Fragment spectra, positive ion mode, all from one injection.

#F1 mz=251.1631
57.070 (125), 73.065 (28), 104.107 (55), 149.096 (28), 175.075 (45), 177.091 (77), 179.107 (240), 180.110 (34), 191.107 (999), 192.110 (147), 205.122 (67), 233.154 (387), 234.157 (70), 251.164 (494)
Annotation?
Composition C15H23O3+; not identified further. It comes off at 4.9 min.

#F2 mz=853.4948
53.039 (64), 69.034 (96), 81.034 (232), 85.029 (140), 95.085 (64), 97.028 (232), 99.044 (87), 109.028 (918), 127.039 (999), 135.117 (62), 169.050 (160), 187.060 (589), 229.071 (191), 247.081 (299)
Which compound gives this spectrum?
C45H73O15+; most likely C45H72O15 as [M+H]+. No structure assigned. It comes off at 4.8 min.

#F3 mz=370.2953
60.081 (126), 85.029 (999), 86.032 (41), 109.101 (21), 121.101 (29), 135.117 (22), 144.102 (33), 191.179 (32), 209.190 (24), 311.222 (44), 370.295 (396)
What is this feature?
Fragment formulas: 311.222 C18H31O4+, 85.029 C4H5O2+, 60.081 C3H10N+. Level 3: CAR 14:1 | C21H39NO4 | [M+H]+. It comes off at 4.9 min.

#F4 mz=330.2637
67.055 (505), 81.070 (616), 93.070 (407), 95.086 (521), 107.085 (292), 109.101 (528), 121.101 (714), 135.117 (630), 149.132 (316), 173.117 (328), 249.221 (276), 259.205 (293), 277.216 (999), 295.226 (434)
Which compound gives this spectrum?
Composition C18H36NO4+; not identified further. It comes off at 4.9 min.

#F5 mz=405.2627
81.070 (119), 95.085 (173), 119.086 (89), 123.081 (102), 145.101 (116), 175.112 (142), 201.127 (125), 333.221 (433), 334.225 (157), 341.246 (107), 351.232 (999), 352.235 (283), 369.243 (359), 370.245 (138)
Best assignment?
C24H37O5+; most likely C24H36O5 as [M+H]+. No structure assigned. Class: Steroids and steroid derivatives. It comes off at 4.8 min.
Structure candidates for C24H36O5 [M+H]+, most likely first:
- 0.07 6,7-diketolithocholic acid, CC(CCC(=O)O)C1CCC2C3C(=O)C(=O)C4CC(O)CCC4(C)C3CCC12C
- 0.04 2beta,3beta-Dihydroxy-6-oxo-5alpha-chol-7-en-24-oic acid, CC(CCC(=O)O)C1CCC2C3=CC(=O)C4CC(O)C(O)CC4(C)C3CCC21C
- 0.89 something else

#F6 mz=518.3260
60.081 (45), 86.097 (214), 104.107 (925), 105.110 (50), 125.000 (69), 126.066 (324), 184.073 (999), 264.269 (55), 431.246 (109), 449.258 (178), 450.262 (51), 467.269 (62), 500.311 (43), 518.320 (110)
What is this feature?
lysophosphatidylcholine; LPC 18:3; C26H48NO7P; [M+H]+. It comes off at 4.9 min.

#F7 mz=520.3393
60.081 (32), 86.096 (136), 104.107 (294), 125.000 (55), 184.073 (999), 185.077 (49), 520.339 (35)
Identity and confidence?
Fragment formulas: 184.073 C5H15NO4P+, 125.000 C2H6O4P+, 104.107 C5H14NO+, 86.096 C5H12N+. Lipid: LPC 18:2 (C26H50NO7P, [M+H]+). It comes off at 5.0 min.

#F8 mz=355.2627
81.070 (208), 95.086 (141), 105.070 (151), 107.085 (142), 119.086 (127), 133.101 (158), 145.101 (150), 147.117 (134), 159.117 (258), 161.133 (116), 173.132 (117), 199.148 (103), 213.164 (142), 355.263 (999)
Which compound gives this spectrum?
Assigned ions: 213.164 C16H21+, 159.117 C12H15+, 145.101 C11H13+, 133.101 C10H13+, 105.070 C8H9+, 81.070 C6H9+. Composition C24H35O2+; not identified further. It comes off at 4.8 min.

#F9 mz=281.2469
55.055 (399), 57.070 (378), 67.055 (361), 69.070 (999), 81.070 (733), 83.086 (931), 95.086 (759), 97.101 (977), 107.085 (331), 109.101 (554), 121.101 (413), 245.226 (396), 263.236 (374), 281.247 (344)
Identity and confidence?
Fragments: 97.101 C7H13+, 83.086 C6H11+, 69.070 C5H9+. Composition C18H33O2+; not identified further. It comes off at 5.1 min.

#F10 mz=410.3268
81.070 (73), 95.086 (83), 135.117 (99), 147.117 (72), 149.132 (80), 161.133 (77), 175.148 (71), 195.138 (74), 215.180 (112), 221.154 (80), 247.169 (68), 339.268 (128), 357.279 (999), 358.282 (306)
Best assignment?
Level 2: Deoxycholic acid | C24H40O4 | [M+NH4]+ | O=C(O)CCC(C)C1CCC2C3CCC4CC(O)CCC4(C)C3CC(O)C12C Alternative with the same formula: ChenoDeoxyCholic acid (CC(CCC(=O)O)C1CCC2C3C(O)CC4CC(O)CCC4(C)C3CCC12C). It comes off at 4.9 min.

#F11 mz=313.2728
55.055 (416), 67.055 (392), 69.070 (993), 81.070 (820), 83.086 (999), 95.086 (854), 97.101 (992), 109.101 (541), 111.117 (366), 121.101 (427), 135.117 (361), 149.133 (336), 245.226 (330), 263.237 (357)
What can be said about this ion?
Fragments: 97.101 C7H13+, 95.086 C7H11+, 83.086 C6H11+, 69.070 C5H9+. Composition C19H37O3+; not identified further. Class: Fatty Acyls. It comes off at 5.1 min.

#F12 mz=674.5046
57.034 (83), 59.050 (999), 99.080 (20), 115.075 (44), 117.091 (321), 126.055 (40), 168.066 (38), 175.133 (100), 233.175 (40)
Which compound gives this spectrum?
[M+NH4]+ of C33H68O12: PPG (11), CC(O)COC(C)COC(C)COC(C)COC(C)COC(C)COC(C)COC(C)COC(C)COC(C)COC(C)CO. Class: Organooxygen compounds. It comes off at 4.9 min.
Structure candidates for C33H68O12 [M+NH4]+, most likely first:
- 0.94 PPG (11), CC(O)COC(C)COC(C)COC(C)COC(C)COC(C)COC(C)COC(C)COC(C)COC(C)COC(C)CO
- 0.06 something else

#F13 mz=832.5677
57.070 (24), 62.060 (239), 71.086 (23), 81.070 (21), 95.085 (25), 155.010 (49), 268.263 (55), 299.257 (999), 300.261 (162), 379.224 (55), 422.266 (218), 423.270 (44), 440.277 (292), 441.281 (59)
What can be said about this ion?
Not annotated. It comes off at 5.0 min.

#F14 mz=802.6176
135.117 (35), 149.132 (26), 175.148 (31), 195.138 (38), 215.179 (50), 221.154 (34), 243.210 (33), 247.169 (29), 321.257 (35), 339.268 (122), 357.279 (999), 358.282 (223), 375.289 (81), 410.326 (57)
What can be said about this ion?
Composition C48H84NO8+; not identified further. Another ion of the same compound would help confirm this. It comes off at 5.0 min.

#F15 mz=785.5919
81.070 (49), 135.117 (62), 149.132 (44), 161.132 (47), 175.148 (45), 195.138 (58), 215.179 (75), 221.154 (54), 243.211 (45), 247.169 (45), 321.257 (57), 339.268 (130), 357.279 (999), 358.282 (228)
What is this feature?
Main product ions: 357.279 C24H37O2+, 339.268 C24H35O+, 215.179 C16H23+, 135.117 C10H15+. Composition C48H81O8+; not identified further. It comes off at 5.0 min.
Structure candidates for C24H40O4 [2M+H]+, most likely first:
- 0.30 Deoxycholic acid, CC(CCC(=O)O)C1CCC2C3CCC4CC(O)CCC4(C)C3CC(O)C12C
- 0.13 ChenoDeoxyCholic acid, CC(CCC(=O)O)C1CCC2C3C(O)CC4CC(O)CCC4(C)C3CCC12C
- 0.05 Hyodeoxycholic acid, CC(CCC(=O)O)C1CCC2C3CC(O)C4CC(O)CCC4(C)C3CCC12C
- 0.04 CC(CCC(=O)O)C1CCC2C3CCC4CC(O)CCC4(C)C3C(O)CC12C
- 0.03 1beta,3alpha-Dihydroxy-5beta-cholan-24-oic Acid, CC(CCC(=O)O)C1CCC2C3CCC4CC(O)CC(O)C4(C)C3CCC12C
- 0.45 something else

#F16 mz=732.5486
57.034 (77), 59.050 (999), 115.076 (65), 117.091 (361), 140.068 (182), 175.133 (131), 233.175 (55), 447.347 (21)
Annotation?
Main product ions: 175.133 C9H19O3+, 117.091 C6H13O2+, 59.050 C3H7O+. [M+NH4]+ of C36H74O13: PPG (12), CC(O)COC(C)COC(C)COC(C)COC(C)COC(C)COC(C)COC(C)COC(C)COC(C)COC(C)COC(C)CO. It comes off at 5.1 min.
Structure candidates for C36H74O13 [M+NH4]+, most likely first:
- 0.94 PPG (12), CC(O)COC(C)COC(C)COC(C)COC(C)COC(C)COC(C)COC(C)COC(C)COC(C)COC(C)COC(C)CO
- 0.06 something else

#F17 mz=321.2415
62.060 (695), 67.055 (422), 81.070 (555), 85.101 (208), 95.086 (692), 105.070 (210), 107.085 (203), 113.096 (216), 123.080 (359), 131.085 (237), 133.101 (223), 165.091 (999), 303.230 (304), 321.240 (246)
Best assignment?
Fragment formulas: 165.091 C10H13O2+, 95.086 C7H11+, 81.070 C6H9+. Composition C20H33O3+; not identified further. It comes off at 4.8 min.

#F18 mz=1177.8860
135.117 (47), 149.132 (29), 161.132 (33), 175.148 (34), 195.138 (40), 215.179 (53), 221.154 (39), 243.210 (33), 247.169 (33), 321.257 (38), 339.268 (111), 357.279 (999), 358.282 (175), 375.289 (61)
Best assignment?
Not annotated. It comes off at 5.0 min.

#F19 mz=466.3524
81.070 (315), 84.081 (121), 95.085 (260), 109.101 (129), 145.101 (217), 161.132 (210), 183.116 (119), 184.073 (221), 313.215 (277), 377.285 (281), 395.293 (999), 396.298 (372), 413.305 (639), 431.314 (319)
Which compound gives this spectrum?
Fragments: 413.305 C27H41O3+, 395.293 C27H39O2+. C27H48NO5+; most likely C27H44O5 as [M+NH4]+. No structure assigned. It comes off at 4.8 min.
Structure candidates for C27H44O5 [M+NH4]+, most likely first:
- 0.34 CC(C)CC1(O)CC(C)C2C1C(=O)C1C3C(O)C(O)C4CC(O)CCC4(C)C3CCC12C
- 0.13 CC(C)(O)CC=CC(C)(O)C1CCC2(O)C3=CCC4CC(O)C(O)CC4(C)C3CCC12C
- 0.08 7beta,12alpha-Dihydroxy-3-oxo-5beta-cholestan-26-oic acid, CC(CCCC(C)C1CCC2C3C(O)CC4CC(=O)CCC4(C)C3CC(O)C12C)C(=O)O
- 0.04 CC(C)(O)C=CCC(C)(O)C1C(O)CC2C3CC=C4CC(O)CCC4(C)C3CC(O)C21C
- 0.04 C=C(C)C(O)CCC(C)(O)C1C(O)CC2C3CC=C4CC(O)CCC4(C)C3CC(O)C21C
- 0.37 something else

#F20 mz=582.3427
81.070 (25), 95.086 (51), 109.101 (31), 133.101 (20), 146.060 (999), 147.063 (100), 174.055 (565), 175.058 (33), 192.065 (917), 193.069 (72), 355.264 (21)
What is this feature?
Fragment formulas: 192.065 C10H10NO3+, 174.055 C10H8NO2+, 146.060 C9H8NO+, 95.086 C7H11+. Composition C34H48NO7+; not identified further. It comes off at 4.8 min.

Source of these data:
Source: Mus musculus
MS platform: Q Exactive
Study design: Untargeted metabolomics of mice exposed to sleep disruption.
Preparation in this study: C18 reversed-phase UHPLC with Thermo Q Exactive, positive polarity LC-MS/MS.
Strain: C57BL/6N
Method: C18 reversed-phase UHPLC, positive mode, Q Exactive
Treatment: sleep disruption (group not specified)
Title: ONR MouseStudy
